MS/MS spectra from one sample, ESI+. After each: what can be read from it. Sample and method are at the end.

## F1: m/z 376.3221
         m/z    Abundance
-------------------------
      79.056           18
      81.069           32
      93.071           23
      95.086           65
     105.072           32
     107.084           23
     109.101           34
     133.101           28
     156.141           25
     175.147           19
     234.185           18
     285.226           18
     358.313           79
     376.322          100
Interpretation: The ion is C24H42NO2+. Estimated probability 0.98. tR 224 s.
Ranked candidates for C24H41NO2 [M+H]+: 0.06 CC(CCC(N)=O)C1CCC2C3CCC4CC(O)CCC4(C)C3CCC12C; 0.94 other

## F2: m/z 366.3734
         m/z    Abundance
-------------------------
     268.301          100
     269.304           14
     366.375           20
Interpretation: Likely formula C24H47NO ([M+H]+, ion C24H48NO+). Estimated probability 0.96. tR 248 s.
Ranked candidates for C24H47NO [M+H]+: 0.10 4-methyl-N-[(Z)-octadec-9-enyl]pentanamide, CCCCCCCCC=CCCCCCCCCNC(=O)CCC(C)C; 0.05 N-[(Z)-octadec-9-enyl]hexanamide, CCCCCCCCC=CCCCCCCCCNC(=O)CCCCC; 0.05 CCCCCCCCC=CCCCCCCCCNC(=O)CC(C)CC (in silico); 0.05 CCCCCCCCC=CCCCCCCCCNC(=O)C(C)C(C)C (in silico); 0.75 other

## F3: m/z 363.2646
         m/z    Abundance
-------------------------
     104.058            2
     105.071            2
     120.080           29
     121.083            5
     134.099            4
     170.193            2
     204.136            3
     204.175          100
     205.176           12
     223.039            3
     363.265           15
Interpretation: Likely formula C21H34N2O3 ([M+H]+, ion C21H35N2O3+). Estimated probability 0.96. tR 165 s.
Ranked candidates for C21H34N2O3 [M+H]+: 0.12 CCCCCCNC(Cc1ccccc1)C(=O)NC(CC(C)C)C(=O)O (in silico); 0.88 other

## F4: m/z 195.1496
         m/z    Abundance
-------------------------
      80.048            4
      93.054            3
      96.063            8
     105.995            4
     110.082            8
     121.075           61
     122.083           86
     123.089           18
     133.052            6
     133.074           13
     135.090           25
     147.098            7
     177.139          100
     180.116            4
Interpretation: The ion is C11H19N2O+. Estimated probability 0.99. tR 127 s.

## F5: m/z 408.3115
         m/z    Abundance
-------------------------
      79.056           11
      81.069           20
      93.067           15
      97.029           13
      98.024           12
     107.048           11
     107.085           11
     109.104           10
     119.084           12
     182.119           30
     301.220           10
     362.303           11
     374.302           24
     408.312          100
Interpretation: The ion is C24H42NO4+. Estimated probability 0.90. tR 236 s.

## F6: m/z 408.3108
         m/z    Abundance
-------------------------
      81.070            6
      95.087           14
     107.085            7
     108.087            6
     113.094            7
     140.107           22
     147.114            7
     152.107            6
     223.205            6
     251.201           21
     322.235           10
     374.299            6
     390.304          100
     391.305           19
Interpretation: The ion is C24H42NO4+. Estimated probability 0.93. tR 240 s.

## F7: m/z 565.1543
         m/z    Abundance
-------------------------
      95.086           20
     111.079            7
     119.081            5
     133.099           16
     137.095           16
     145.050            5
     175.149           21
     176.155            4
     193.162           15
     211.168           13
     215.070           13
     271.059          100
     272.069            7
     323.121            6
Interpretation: Likely formula C26H28O14 ([M+H]+, ion C26H29O14+). Estimated probability 1.00. tR 115 s.
Ranked candidates for C26H28O14 [M+H]+: 0.27 Apiin, O=c1cc(-c2ccc(O)cc2)oc2cc(OC3OC(CO)C(O)C(O)C3OC3OCC(O)(CO)C3O)cc(O)c12; 0.73 other

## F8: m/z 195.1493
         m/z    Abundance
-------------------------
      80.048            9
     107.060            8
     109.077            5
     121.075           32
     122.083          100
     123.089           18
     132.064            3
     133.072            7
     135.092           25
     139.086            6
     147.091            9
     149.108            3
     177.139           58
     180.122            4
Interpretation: The ion is C11H19N2O+. Estimated probability 0.99. tR 129 s.

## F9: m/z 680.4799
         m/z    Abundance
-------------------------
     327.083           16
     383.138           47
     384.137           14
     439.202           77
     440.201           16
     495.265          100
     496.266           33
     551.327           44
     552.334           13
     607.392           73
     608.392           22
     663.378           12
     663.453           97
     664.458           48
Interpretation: The ion is C42H67NO4P+. Class: Organic phosphoric acids and derivatives. Estimated probability 0.94. tR 411 s.

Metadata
Mass spectrometer: Maxis II HD Bruker q-TOF
Study design: A spectral library of natural product standards from the NIH NGC collection, analysed by untargeted LC-MS/MS in positive ionization mode. Each run is a pooled well of pure compounds from a 96-well plate, so there are no experimental groups to compare.
This injection: run type: standard; material: (2S)-2-[(1S)-1-hydroxypentyl]-4-methoxy-2,3-dihydropyran-6-one
Dataset: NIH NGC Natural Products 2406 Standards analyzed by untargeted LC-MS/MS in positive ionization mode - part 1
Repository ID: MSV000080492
